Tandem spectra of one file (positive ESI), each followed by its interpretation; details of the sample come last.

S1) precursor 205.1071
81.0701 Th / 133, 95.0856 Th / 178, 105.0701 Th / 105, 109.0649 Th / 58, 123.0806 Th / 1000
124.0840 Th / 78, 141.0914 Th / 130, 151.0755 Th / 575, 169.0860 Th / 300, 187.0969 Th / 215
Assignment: C9H17O5+; most likely C9H16O5 as [M+H]+. No structure assigned. Eluted at 1.7 min.
Assigned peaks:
- 81.0701 = C6H9+ (loss of C3H8O5)
- 95.0856 = C7H11+ (loss of C2H6O5)
- 105.0701 = C8H9+ (loss of CH8O5)
- 109.0649 = C7H9O+ (loss of C2H8O4)
- 123.0806 = C8H11O+ (loss of CH6O4)
- 141.0914 = C8H13O2+ (loss of CH2O2 + H2O)
- 151.0755 = C9H11O2+ (loss of 3 H2O)
- 169.0860 = C9H13O3+ (loss of 2 H2O)
- 187.0969 = C9H15O4+ (loss of H2O)

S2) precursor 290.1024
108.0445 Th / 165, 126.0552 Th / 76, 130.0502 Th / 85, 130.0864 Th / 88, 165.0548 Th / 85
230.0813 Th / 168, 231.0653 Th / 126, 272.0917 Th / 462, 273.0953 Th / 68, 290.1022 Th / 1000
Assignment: The ion is C15H16NO5+. Eluted at 1.8 min.
Assigned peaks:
- 108.0445 = C6H6NO+ (loss of C9H10O4)
- 126.0552 = C6H8NO2+ (loss of C9H8O3)
- 130.0502 = C5H8NO3+ (loss of C10H8O2)
- 165.0548 = C9H9O3+ (loss of C6H7NO2)
- 230.0813 = C13H12NO3+ (loss of C2H4O2)
- 231.0653 = C13H11O4+ (loss of C2H5NO)
- 272.0917 = C15H14NO4+ (loss of H2O)
- 290.1022 = C15H16NO5+ (precursor)

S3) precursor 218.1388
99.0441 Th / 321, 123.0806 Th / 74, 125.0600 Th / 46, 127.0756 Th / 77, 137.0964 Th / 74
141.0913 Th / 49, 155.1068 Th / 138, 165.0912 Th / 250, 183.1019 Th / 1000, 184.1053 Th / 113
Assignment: C10H20NO4+; most likely C10H16O4 as [M+NH4]+. No structure assigned. Eluted at 1.7 min.
Chance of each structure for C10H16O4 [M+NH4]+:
- 6,9-dioxo-decanoic acid, CC(=O)CCC(=O)CCCCC(=O)O: 0.18
- none of these: 0.82
Assigned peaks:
- 99.0441 = C5H7O2+ (loss of C5H13NO2)
- 123.0806 = C8H11O+ (loss of C2H9NO3)
- 125.0600 = C7H9O2+ (loss of C3H11NO2)
- 127.0756 = C7H11O2+ (loss of C3H9NO2)
- 137.0964 = C9H13O+ (loss of CH7NO3)
- 141.0913 = C8H13O2+ (loss of C2H7NO2)
- 155.1068 = C9H15O2+ (loss of CH5NO2)
- 165.0912 = C10H13O2+ (loss of 2 H2O + NH3)
- 183.1019 = C10H15O3+ (loss of H2O + NH3)

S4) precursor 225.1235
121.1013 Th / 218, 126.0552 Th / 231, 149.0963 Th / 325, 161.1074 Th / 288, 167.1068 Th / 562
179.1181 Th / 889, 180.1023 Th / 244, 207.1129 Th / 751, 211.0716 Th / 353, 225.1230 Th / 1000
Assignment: C11H17N2O3+; most likely C11H16N2O3 as [M+H]+. No structure assigned. Eluted at 2.2 min.
Assigned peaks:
- 121.1013 = C9H13+ (loss of C2H4N2O3)
- 126.0552 = C6H8NO2+ (loss of C5H9NO)
- 149.0963 = C10H13O+ (loss of CH4N2O2)
- 161.1074 = C10H13N2+ (loss of CH2O2 + H2O)
- 167.1068 = C10H15O2+ (loss of CH2N2O)
- 179.1181 = C10H15N2O+ (loss of CH2O2)
- 180.1023 = C10H14NO2+ (loss of CH3NO)
- 207.1129 = C11H15N2O2+ (loss of H2O)
- 225.1230 = C11H17N2O3+ (precursor)

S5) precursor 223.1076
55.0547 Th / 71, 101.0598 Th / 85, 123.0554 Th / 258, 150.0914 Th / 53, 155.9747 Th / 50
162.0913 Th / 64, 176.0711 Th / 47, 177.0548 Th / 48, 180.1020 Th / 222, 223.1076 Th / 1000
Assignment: The ion is C11H15N2O3+. Eluted at 2.0 min.
Assigned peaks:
- 55.0547 = C4H7+ (loss of C7H8N2O3)
- 101.0598 = C5H9O2+ (loss of C6H6N2O)
- 123.0554 = C6H7N2O+ (loss of C5H8O2)
- 150.0914 = C9H12NO+ (loss of C2H3NO2)
- 162.0913 = C10H12NO+ (loss of CH3NO2)
- 176.0711 = C10H10NO2+ (loss of CH5NO)
- 177.0548 = C10H9O3+ (loss of CH6N2)
- 180.1020 = C10H14NO2+ (loss of HNCO)
- 223.1076 = C11H15N2O3+ (precursor)

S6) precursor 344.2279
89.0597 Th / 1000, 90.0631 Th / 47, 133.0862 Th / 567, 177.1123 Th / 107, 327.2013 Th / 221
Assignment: heptaethylene glycol, OCCOCCOCCOCCOCCOCCOCCO; C14H30O8, [M+NH4]+. No standard was run. Class: Organooxygen compounds. Eluted at 2.2 min.
Chance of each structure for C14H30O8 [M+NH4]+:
- heptaethylene glycol, OCCOCCOCCOCCOCCOCCOCCO: 0.96
- none of these: 0.04
Assigned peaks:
- 89.0597 = C4H9O2+ (*CCOCCO)
- 133.0862 = C6H13O3+ (*CCOCCOCCO)
- 177.1123 = C8H17O4+ (*CCOCCOCCOCCO)
- 327.2013 = C14H31O8+ (loss of NH3)

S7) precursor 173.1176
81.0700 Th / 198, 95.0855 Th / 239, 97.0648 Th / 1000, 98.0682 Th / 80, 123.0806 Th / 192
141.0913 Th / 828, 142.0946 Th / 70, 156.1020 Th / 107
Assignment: C9H17O3+; most likely C9H16O3 as [M+H]+. No structure assigned. Eluted at 2.2 min.
Chance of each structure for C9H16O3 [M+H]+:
- methyl 3-(oxan-3-yl)propanoate, COC(=O)CCC1CCCOC1: 0.11
- none of these: 0.89
Assigned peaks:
- 81.0700 = C6H9+ (loss of C3H8O3)
- 95.0855 = C7H11+ (loss of C2H6O3)
- 97.0648 = C6H9O+ (loss of C3H8O2)
- 123.0806 = C8H11O+ (loss of CH6O2)
- 141.0913 = C8H13O2+ (loss of CH4O)

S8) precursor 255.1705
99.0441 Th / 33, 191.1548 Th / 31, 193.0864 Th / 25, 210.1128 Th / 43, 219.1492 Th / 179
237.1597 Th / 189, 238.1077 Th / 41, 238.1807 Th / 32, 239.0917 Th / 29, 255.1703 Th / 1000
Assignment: Tentative composition C13H23N2O3+. Eluted at 2.2 min.
Assigned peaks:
- 99.0441 = C5H7O2+ (loss of C8H16N2O)
- 191.1548 = C12H19N2+ (loss of CH2O2 + H2O)
- 210.1128 = C11H16NO3+ (loss of C2H7N)
- 219.1492 = C13H19N2O+ (loss of 2 H2O)
- 237.1597 = C13H21N2O2+ (loss of H2O)
- 255.1703 = C13H23N2O3+ (precursor)

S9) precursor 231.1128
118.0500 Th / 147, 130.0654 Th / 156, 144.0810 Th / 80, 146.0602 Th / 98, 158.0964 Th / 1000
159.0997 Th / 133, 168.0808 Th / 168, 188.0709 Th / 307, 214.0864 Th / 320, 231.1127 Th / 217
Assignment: Level 2: Tetrahydroharman-3-carboxylic acid | C13H14N2O2 | [M+H]+ | CC1NC(C(=O)O)Cc2c1[nH]c1ccccc21. (Alkaloids and derivatives / Harmala alkaloids). Eluted at 2.1 min.
Assigned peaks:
- 130.0654 = C9H8N+ indolylmethyl (quinolinium)
- 144.0810 = C10H10N+ (loss of C3H5NO2)
- 146.0602 = C9H8NO+ (loss of C4H7NO)
- 158.0964 = C11H12N+ (loss of C2H3NO2)
- 168.0808 = C12H10N+ (loss of CH5NO2)
- 188.0709 = C11H10NO2+ (loss of C2H5N)
- 214.0864 = C13H12NO2+ (loss of NH3)
- 231.1127 = C13H15N2O2+ (precursor)

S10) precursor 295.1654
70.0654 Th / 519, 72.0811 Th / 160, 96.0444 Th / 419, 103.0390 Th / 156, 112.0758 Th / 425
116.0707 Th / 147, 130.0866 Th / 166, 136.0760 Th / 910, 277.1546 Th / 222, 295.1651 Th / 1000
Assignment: C15H23N2O4+; most likely C15H22N2O4 as [M+H]+. No structure assigned. Class: Carboxylic acids and derivatives. Eluted at 2.0 min.
Chance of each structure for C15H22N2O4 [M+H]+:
- 2-(6-aminohexanoylamino)-3-(4-hydroxyphenyl)propanoic acid, NCCCCCC(=O)NC(Cc1ccc(O)cc1)C(=O)O: 0.21
- none of these: 0.79
Assigned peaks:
- 70.0654 = C4H8N+
- 72.0811 = C4H10N+
- 96.0444 = C5H6NO+ (loss of C10H17NO3)
- 103.0390 = C4H7O3+ (loss of C11H16N2O)
- 112.0758 = C6H10NO+ (loss of C9H13NO3)
- 116.0707 = C5H10NO2+ (loss of C10H13NO2)
- 130.0866 = C6H12NO2+ (loss of C9H11NO2)
- 136.0760 = C8H10NO+ (loss of C7H13NO3)
- 277.1546 = C15H21N2O3+ (loss of H2O)
- 295.1651 = C15H23N2O4+ (precursor)

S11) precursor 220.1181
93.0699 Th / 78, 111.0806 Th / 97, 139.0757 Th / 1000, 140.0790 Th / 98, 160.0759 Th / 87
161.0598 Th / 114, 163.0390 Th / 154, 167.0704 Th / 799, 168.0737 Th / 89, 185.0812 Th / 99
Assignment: C9H18NO5+; most likely C9H14O5 as [M+NH4]+. No structure assigned. Eluted at 2.0 min.
Chance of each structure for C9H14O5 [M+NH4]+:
- 4-oxononanedioic acid, O=C(O)CCCCC(=O)CCC(=O)O: 0.10
- 5-oxononanedioic acid, O=C(O)CCCC(=O)CCCC(=O)O: 0.05
- none of these: 0.85
Assigned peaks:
- 93.0699 = C7H9+ (loss of C2H9NO5)
- 111.0806 = C7H11O+ (loss of C2H7NO4)
- 139.0757 = C8H11O2+ (loss of CH7NO3)
- 167.0704 = C9H11O3+ (loss of 2 H2O + NH3)
- 185.0812 = C9H13O4+ (loss of H2O + NH3)

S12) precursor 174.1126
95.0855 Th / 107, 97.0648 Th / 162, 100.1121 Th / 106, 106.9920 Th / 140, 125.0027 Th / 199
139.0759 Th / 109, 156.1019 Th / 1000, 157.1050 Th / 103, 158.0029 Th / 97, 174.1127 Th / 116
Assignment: The ion is C8H16NO3+. Eluted at 1.9 min.
Assigned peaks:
- 95.0855 = C7H11+ (loss of CH5NO3)
- 97.0648 = C6H9O+ (loss of C2H7NO2)
- 100.1121 = C6H14N+ (loss of C2H2O3)
- 139.0759 = C8H11O2+ (loss of H2O + NH3)
- 156.1019 = C8H14NO2+ (loss of H2O)
- 174.1127 = C8H16NO3+ (precursor)

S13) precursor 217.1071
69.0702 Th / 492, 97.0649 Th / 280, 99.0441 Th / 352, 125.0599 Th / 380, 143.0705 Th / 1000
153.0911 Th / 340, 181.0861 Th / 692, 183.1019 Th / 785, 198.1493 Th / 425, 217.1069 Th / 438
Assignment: The ion is C10H17O5+. Eluted at 2.2 min.
Assigned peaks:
- 69.0702 = C5H9+ (loss of C5H8O5)
- 97.0649 = C6H9O+ (loss of C4H8O4)
- 99.0441 = C5H7O2+ (loss of C5H10O3)
- 125.0599 = C7H9O2+ (loss of C3H8O3)
- 143.0705 = C7H11O3+ (loss of C3H6O2)
- 153.0911 = C9H13O2+ (loss of CH2O2 + H2O)
- 181.0861 = C10H13O3+ (loss of 2 H2O)
- 217.1069 = C10H17O5+ (precursor)

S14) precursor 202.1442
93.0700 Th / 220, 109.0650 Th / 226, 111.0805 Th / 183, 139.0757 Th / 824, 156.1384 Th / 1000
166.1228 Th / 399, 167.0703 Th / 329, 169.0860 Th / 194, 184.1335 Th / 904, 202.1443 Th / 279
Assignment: C10H20NO3+; most likely C10H19NO3 as [M+H]+. No structure assigned. Eluted at 2.0 min.
Assigned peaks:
- 93.0700 = C7H9+ (loss of C3H11NO3)
- 109.0650 = C7H9O+ (loss of C3H11NO2)
- 111.0805 = C7H11O+ (loss of C3H9NO2)
- 139.0757 = C8H11O2+ (loss of C2H9NO)
- 156.1384 = C9H18NO+ (loss of CH2O2)
- 166.1228 = C10H16NO+ (loss of 2 H2O)
- 184.1335 = C10H18NO2+ (loss of H2O)
- 202.1443 = C10H20NO3+ (precursor)

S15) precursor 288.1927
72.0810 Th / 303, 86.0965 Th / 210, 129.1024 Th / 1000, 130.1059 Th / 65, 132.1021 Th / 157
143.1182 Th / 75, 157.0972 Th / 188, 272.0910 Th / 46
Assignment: C13H26N3O4+; most likely C13H25N3O4 as [M+H]+. No structure assigned. Class: Carboxylic acids and derivatives. Eluted at 2.2 min.
Chance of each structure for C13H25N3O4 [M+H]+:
- Gly-Val-Leu, CC(C)CC(NC(=O)C(NC(=O)CN)C(C)C)C(=O)O: 0.32
- Gly-Val-Ile, CCC(C)C(NC(=O)C(NC(=O)CN)C(C)C)C(=O)O: 0.07
- none of these: 0.61
Assigned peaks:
- 72.0810 = C4H10N+
- 86.0965 = C5H12N+
- 129.1024 = C6H13N2O+ (loss of C7H13NO3)
- 132.1021 = C6H14NO2+ (loss of C7H12N2O2)
- 143.1182 = C7H15N2O+ (loss of C6H11NO3)
- 157.0972 = C7H13N2O2+ (loss of C6H13NO2)

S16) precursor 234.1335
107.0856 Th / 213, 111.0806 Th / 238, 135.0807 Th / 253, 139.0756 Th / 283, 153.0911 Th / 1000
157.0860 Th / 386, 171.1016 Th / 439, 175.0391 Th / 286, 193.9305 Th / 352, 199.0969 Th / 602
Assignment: C10H20NO5+; most likely C10H16O5 as [M+NH4]+. No structure assigned. Eluted at 2.1 min.
Assigned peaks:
- 107.0856 = C8H11+ (loss of C2H9NO5)
- 111.0806 = C7H11O+ (loss of C3H9NO4)
- 135.0807 = C9H11O+ (loss of CH9NO4)
- 139.0756 = C8H11O2+ (loss of C2H9NO3)
- 153.0911 = C9H13O2+ (loss of CH7NO3)
- 157.0860 = C8H13O3+ (loss of C2H7NO2)
- 171.1016 = C9H15O3+ (loss of CH5NO2)
- 199.0969 = C10H15O4+ (loss of H2O + NH3)

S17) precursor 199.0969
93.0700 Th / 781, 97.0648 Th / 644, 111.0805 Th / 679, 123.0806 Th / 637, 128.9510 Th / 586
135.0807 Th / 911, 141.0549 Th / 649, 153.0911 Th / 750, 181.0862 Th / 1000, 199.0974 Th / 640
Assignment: The ion is C10H15O4+. Co-elutes with S16, which gives this ion as a fragment: possibly formed in the source. Eluted at 2.1 min.
Assigned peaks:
- 93.0700 = C7H9+ (loss of C3H6O4)
- 97.0648 = C6H9O+ (loss of C4H6O3)
- 111.0805 = C7H11O+ (loss of C3H4O3)
- 123.0806 = C8H11O+ (loss of C2H4O3)
- 135.0807 = C9H11O+ (loss of CH2O2 + H2O)
- 141.0549 = C7H9O3+ (loss of C3H6O)
- 153.0911 = C9H13O2+ (loss of CH2O2)
- 181.0862 = C10H13O3+ (loss of H2O)
- 199.0974 = C10H15O4+ (precursor)

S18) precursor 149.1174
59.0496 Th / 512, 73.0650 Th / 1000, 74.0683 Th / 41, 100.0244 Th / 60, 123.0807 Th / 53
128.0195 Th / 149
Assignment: C7H17O3+; most likely C7H16O3 as [M+H]+. No structure assigned. Class: Organooxygen compounds. Eluted at 1.8 min.
Assigned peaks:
- 59.0496 = C3H7O+ (loss of C4H10O2)
- 73.0650 = C4H9O+ (loss of C3H8O2)

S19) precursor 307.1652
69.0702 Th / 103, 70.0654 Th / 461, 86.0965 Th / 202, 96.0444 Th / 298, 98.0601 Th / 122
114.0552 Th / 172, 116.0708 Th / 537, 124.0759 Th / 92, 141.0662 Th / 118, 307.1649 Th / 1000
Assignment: The ion is C16H23N2O4+. Class: Carboxylic acids and derivatives. Eluted at 2.1 min.
Assigned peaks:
- 69.0702 = C5H9+
- 70.0654 = C4H8N+
- 86.0965 = C5H12N+
- 96.0444 = C5H6NO+
- 98.0601 = C5H8NO+
- 114.0552 = C5H8NO2+ (loss of C11H15NO2)
- 116.0708 = C5H10NO2+ (loss of C11H13NO2)
- 124.0759 = C7H10NO+ (loss of C9H13NO3)
- 141.0662 = C6H9N2O2+ (loss of C10H14O2)
- 307.1649 = C16H23N2O4+ (precursor)

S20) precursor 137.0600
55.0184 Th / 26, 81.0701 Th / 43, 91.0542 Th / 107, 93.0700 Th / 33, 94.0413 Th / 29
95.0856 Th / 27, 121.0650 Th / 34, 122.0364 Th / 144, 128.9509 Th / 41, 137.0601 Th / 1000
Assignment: The ion is C8H9O2+. Eluted at 2.0 min.
Assigned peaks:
- 55.0184 = C3H3O+ (loss of C5H6O)
- 81.0701 = C6H9+ (loss of C2O2)
- 91.0542 = C7H7+ (loss of CH2O2)
- 93.0700 = C7H9+ (loss of CO2)
- 94.0413 = C6H6O+•
- 122.0364 = C7H6O2+•
- 137.0601 = C8H9O2+ (precursor)

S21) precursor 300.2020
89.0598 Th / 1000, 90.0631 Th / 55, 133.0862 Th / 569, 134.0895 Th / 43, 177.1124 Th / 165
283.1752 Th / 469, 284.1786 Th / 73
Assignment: Hexaethylene glycol, OCCOCCOCCOCCOCCOCCO; C12H26O7, [M+NH4]+. No standard was run. Class: Organooxygen compounds. Eluted at 1.8 min.
Chance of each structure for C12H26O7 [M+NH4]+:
- Hexaethylene glycol, OCCOCCOCCOCCOCCOCCO: 0.94
- none of these: 0.06
Assigned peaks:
- 89.0598 = C4H9O2+ (*CCOCCO)
- 133.0862 = C6H13O3+ (*CCOCCOCCO)
- 283.1752 = C12H27O7+ (loss of NH3)

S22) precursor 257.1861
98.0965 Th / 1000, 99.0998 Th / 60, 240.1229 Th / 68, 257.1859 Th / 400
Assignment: C13H25N2O3+; most likely C13H24N2O3 as [M+H]+. No structure assigned. Class: Carboxylic acids and derivatives. Eluted at 2.0 min.
Assigned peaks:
- 98.0965 = C6H12N+ (loss of C7H13NO3)
- 257.1859 = C13H25N2O3+ (precursor)

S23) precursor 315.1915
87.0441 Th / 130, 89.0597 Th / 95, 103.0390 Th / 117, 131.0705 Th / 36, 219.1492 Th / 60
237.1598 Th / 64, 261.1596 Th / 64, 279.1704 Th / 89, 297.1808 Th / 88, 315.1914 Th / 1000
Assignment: C15H27N2O5+; most likely C15H26N2O5 as [M+H]+. No structure assigned. Eluted at 1.9 min.
Assigned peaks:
- 87.0441 = C4H7O2+
- 89.0597 = C4H9O2+
- 103.0390 = C4H7O3+
- 131.0705 = C6H11O3+ (loss of C9H16N2O2)
- 219.1492 = C13H19N2O+ (loss of C2H8O4)
- 237.1598 = C13H21N2O2+ (loss of C2H6O3)
- 261.1596 = C15H21N2O2+ (loss of 3 H2O)
- 279.1704 = C15H23N2O3+ (loss of 2 H2O)
- 297.1808 = C15H25N2O4+ (loss of H2O)
- 315.1914 = C15H27N2O5+ (precursor)

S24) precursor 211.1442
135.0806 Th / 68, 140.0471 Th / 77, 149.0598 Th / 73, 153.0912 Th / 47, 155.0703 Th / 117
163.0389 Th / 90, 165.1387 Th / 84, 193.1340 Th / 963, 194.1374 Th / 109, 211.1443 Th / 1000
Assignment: C11H19N2O2+; most likely C11H18N2O2 as [M+H]+. No structure assigned. Eluted at 2.0 min.
Chance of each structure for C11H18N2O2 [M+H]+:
- 8-(1H-imidazol-5-yl)octanoic acid, O=C(O)CCCCCCCc1cnc[nH]1: 0.35
- none of these: 0.65
Assigned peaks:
- 135.0806 = C9H11O+ (loss of C2H8N2O)
- 153.0912 = C9H13O2+ (loss of C2H6N2)
- 165.1387 = C10H17N2+ (loss of CH2O2)
- 193.1340 = C11H17N2O+ (loss of H2O)
- 211.1443 = C11H19N2O2+ (precursor)

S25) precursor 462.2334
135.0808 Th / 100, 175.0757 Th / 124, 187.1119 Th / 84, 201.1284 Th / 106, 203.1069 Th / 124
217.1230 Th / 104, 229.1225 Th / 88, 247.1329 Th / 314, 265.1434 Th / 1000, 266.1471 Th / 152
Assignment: C21H36NO10+; most likely C21H32O10 as [M+NH4]+. No structure assigned. Class: Prenol lipids. Eluted at 1.8 min.
Chance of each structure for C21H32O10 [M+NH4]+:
- dihydrophaseic acid 4-O-glucoside, CC(C=CC1(O)C2(C)COC1(C)CC(OC1OC(CO)C(O)C(O)C1O)C2)=CC(=O)O: 0.42
- CC1C2(OC3OC(CO)C(O)C(O)C3O)CC34CC(=O)OC3(CC(O)C4C)C1(C)CO2: 0.11
- none of these: 0.47
Assigned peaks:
- 135.0808 = C9H11O+
- 175.0757 = C11H11O2+
- 187.1119 = C13H15O+
- 201.1284 = C14H17O+
- 203.1069 = C13H15O2+
- 217.1230 = C14H17O2+
- 229.1225 = C15H17O2+
- 247.1329 = C15H19O3+
- 265.1434 = C15H21O4+ (loss of C6H15NO6)

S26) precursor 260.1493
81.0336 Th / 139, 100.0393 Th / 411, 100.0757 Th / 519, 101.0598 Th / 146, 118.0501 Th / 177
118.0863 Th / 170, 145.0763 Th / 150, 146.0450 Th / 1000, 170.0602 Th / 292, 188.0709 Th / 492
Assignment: C12H22NO5+; most likely C12H21NO5 as [M+H]+. No structure assigned. Class: Carboxylic acids and derivatives. Eluted at 2.0 min.
Assigned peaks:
- 81.0336 = C5H5O+ (loss of C7H17NO4)
- 100.0393 = C4H6NO2+ (loss of C8H16O3)
- 100.0757 = C5H10NO+ (loss of C7H12O4)
- 101.0598 = C5H9O2+ (loss of C7H13NO3)
- 118.0501 = C4H8NO3+ (loss of C8H14O2)
- 118.0863 = C5H12NO2+ (loss of C7H10O3)
- 146.0450 = C5H8NO4+ (loss of C7H14O)

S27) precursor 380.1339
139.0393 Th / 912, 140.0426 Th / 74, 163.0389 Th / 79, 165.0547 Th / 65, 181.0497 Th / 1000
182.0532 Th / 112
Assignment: C18H22NO8+; most likely C18H18O8 as [M+NH4]+. No structure assigned. Eluted at 2.1 min.
Assigned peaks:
- 139.0393 = C7H7O3+
- 163.0389 = C9H7O3+
- 165.0547 = C9H9O3+
- 181.0497 = C9H9O4+ (loss of C9H13NO4)

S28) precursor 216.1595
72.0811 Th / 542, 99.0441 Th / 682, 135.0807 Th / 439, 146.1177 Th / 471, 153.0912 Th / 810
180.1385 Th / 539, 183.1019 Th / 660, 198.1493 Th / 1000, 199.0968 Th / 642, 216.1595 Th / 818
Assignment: C11H22NO3+; most likely C11H21NO3 as [M+H]+. No structure assigned. Eluted at 2.1 min.
Assigned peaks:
- 72.0811 = C4H10N+ (loss of C7H12O3)
- 99.0441 = C5H7O2+ (loss of C6H15NO)
- 135.0807 = C9H11O+ (loss of C2H11NO2)
- 146.1177 = C7H16NO2+ (loss of C4H6O)
- 153.0912 = C9H13O2+ (loss of C2H9NO)
- 180.1385 = C11H18NO+ (loss of 2 H2O)
- 198.1493 = C11H20NO2+ (loss of H2O)
- 216.1595 = C11H22NO3+ (precursor)

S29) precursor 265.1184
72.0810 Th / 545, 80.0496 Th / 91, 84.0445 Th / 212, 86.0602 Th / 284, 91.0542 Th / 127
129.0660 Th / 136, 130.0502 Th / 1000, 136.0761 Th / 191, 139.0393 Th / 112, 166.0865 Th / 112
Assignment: Phenylacetylglutamine, NC(=O)CCC(NC(=O)Cc1ccccc1)C(=O)O; C13H16N2O4, [M+H]+. No standard was run. Class: Carboxylic acids and derivatives. Eluted at 2.0 min.
Chance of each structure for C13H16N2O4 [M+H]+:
- Phenylacetylglutamine, NC(=O)CCC(NC(=O)Cc1ccccc1)C(=O)O: 0.92
- none of these: 0.08
Assigned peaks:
- 72.0810 = C4H10N+ (loss of C9H7NO4)
- 80.0496 = C5H6N+ (loss of C8H11NO4)
- 84.0445 = C4H6NO+ (loss of C9H11NO3)
- 86.0602 = C4H8NO+ (loss of C9H9NO3)
- 91.0542 = C7H7+ benzyl/tropylium
- 129.0660 = C5H9N2O2+ (loss of C8H8O2)
- 130.0502 = C5H8NO3+ (*C(CCC(N)=O)C(=O)O)
- 136.0761 = C8H10NO+ (*NC(=O)Cc1ccccc1)
- 139.0393 = C7H7O3+ (loss of C6H10N2O)
- 166.0865 = C9H12NO2+ (loss of C4H5NO2)

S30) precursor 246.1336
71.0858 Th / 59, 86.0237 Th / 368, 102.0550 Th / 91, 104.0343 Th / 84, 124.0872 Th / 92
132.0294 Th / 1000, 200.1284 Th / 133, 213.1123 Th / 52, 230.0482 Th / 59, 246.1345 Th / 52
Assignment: C11H20NO5+; most likely C11H19NO5 as [M+H]+. No structure assigned. Class: Carboxylic acids and derivatives. Eluted at 1.9 min.
Chance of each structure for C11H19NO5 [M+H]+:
- CCCCCC(=O)CC(NCC(=O)O)C(=O)O (in silico): 0.21
- none of these: 0.79
Assigned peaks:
- 71.0858 = C5H11+ (loss of C6H9NO5)
- 86.0237 = C3H4NO2+ (loss of C8H16O3)
- 102.0550 = C4H8NO2+ (loss of C7H12O3)
- 104.0343 = C3H6NO3+ (loss of C8H14O2)
- 132.0294 = C4H6NO4+ (loss of C7H14O)
- 200.1284 = C10H18NO3+ (loss of CH2O2)
- 246.1345 = C11H20NO5+ (precursor)

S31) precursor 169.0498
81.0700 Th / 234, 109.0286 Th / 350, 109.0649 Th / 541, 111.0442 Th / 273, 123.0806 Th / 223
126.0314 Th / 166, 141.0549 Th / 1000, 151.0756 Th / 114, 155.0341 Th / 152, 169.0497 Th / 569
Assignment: C8H9O4+; most likely C8H8O4 as [M+H]+. No structure assigned. Eluted at 2.0 min.
Chance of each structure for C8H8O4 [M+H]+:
- 2,6-Dimethoxyquinone, COC1=CC(=O)C=C(OC)C1=O: 0.18
- 2,5-Dimethoxy-1,4-benzoquinone, COC1=CC(=O)C(OC)=CC1=O: 0.14
- 4,5-dimethoxycyclohexa-3,5-diene-1,2-dione, COC1=CC(=O)C(=O)C=C1OC: 0.05
- 3,5-dimethoxycyclohexa-3,5-diene-1,2-dione, COC1=CC(=O)C(=O)C(OC)=C1: 0.04
- none of these: 0.59
Assigned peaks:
- 81.0700 = C6H9+ (loss of C2O4)
- 109.0286 = C6H5O2+ (loss of C2H4O2)
- 111.0442 = C6H7O2+ (loss of C2H2O2)
- 126.0314 = C6H6O3+•
- 141.0549 = C7H9O3+ (loss of CO)
- 155.0341 = C7H7O4+ (loss of CH2)
- 169.0497 = C8H9O4+ (precursor)

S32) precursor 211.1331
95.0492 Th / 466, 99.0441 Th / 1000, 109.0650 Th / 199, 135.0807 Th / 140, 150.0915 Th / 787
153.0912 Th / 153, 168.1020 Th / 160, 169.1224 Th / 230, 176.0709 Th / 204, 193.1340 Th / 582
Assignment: C12H19O3+; most likely C12H18O3 as [M+H]+. No structure assigned. Eluted at 2.1 min.
Assigned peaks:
- 95.0492 = C6H7O+ (loss of C6H12O2)
- 99.0441 = C5H7O2+ (loss of C7H12O)
- 109.0650 = C7H9O+ (loss of C5H10O2)
- 135.0807 = C9H11O+ (loss of C3H8O2)
- 153.0912 = C9H13O2+ (loss of C3H6O)
- 169.1224 = C10H17O2+ (loss of C2H2O)

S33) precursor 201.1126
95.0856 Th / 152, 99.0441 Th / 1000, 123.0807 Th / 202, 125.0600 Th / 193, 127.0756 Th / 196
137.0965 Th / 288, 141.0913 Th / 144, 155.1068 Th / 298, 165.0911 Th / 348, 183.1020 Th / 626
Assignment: The ion is C10H17O4+. Eluted at 1.8 min.
Assigned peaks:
- 95.0856 = C7H11+ (loss of C3H6O4)
- 99.0441 = C5H7O2+ (loss of C5H10O2)
- 123.0807 = C8H11O+ (loss of C2H6O3)
- 125.0600 = C7H9O2+ (loss of C3H8O2)
- 127.0756 = C7H11O2+ (loss of C3H6O2)
- 137.0965 = C9H13O+ (loss of CH2O2 + H2O)
- 141.0913 = C8H13O2+ (loss of C2H4O2)
- 155.1068 = C9H15O2+ (loss of CH2O2)
- 165.0911 = C10H13O2+ (loss of 2 H2O)
- 183.1020 = C10H15O3+ (loss of H2O)

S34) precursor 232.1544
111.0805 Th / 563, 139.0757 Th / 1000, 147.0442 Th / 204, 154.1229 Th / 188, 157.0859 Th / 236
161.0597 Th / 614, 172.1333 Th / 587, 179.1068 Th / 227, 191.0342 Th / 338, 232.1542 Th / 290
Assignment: The ion is C11H22NO4+. Eluted at 2.2 min.
Assigned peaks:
- 111.0805 = C7H11O+ (loss of C4H11NO3)
- 139.0757 = C8H11O2+ (loss of C3H11NO2)
- 154.1229 = C9H16NO+ (loss of C2H6O3)
- 157.0859 = C8H13O3+ (loss of C3H9NO)
- 172.1333 = C9H18NO2+ (loss of C2H4O2)
- 179.1068 = C11H15O2+ (loss of 2 H2O + NH3)
- 232.1542 = C11H22NO4+ (precursor)

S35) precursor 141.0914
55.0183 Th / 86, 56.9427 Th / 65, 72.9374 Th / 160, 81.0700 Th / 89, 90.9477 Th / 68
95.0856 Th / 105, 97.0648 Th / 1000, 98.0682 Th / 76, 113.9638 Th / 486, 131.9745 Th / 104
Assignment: The ion is C8H13O2+. Eluted at 2.2 min.
Chance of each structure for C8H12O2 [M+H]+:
- ethenyl hex-2-enoate, C=COC(=O)C=CCCC: 0.23
- 6-ethenoxyhex-1-en-3-one, C=COCCCC(=O)C=C: 0.07
- CCCC=CC(=O)CC=O (in silico): 0.05
- 5-oxooct-6-enal, CC=CC(=O)CCCC=O: 0.04
- ethenyl 4-methylpent-2-enoate, C=COC(=O)C=CC(C)C: 0.04
- none of these: 0.57
Assigned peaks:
- 55.0183 = C3H3O+ (loss of C5H10O)
- 81.0700 = C6H9+ (loss of C2H4O2)
- 95.0856 = C7H11+ (loss of CH2O2)
- 97.0648 = C6H9O+ (loss of C2H4O)

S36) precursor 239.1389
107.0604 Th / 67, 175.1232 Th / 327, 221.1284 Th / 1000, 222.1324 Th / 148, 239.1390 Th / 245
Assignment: The ion is C12H19N2O3+. Eluted at 2.2 min.
Assigned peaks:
- 107.0604 = C6H7N2+ (loss of C6H12O3)
- 175.1232 = C11H15N2+ (loss of CH2O2 + H2O)
- 221.1284 = C12H17N2O2+ (loss of H2O)
- 239.1390 = C12H19N2O3+ (precursor)

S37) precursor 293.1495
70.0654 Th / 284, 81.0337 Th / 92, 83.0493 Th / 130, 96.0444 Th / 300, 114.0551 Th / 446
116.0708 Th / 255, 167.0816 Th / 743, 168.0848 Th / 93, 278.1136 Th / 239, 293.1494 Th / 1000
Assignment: Tentative composition C15H21N2O4+. Eluted at 1.8 min.
Assigned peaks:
- 70.0654 = C4H8N+
- 81.0337 = C5H5O+
- 83.0493 = C5H7O+
- 96.0444 = C5H6NO+ (loss of C10H15NO3)
- 114.0551 = C5H8NO2+ (loss of C10H13NO2)
- 116.0708 = C5H10NO2+ (loss of C10H11NO2)
- 167.0816 = C8H11N2O2+ (loss of C7H10O2)
- 293.1494 = C15H21N2O4+ (precursor)

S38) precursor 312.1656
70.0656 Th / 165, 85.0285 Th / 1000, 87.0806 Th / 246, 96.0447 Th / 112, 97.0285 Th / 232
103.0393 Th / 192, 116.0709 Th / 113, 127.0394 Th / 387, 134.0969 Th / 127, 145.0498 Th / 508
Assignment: C12H26NO8+; most likely C12H22O8 as [M+NH4]+. No structure assigned. Eluted at 1.7 min.
Assigned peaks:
- 85.0285 = C4H5O2+
- 87.0806 = C5H11O+
- 97.0285 = C5H5O2+
- 103.0393 = C4H7O3+
- 127.0394 = C6H7O3+ (loss of C6H19NO5)
- 145.0498 = C6H9O4+ (loss of C6H17NO4)
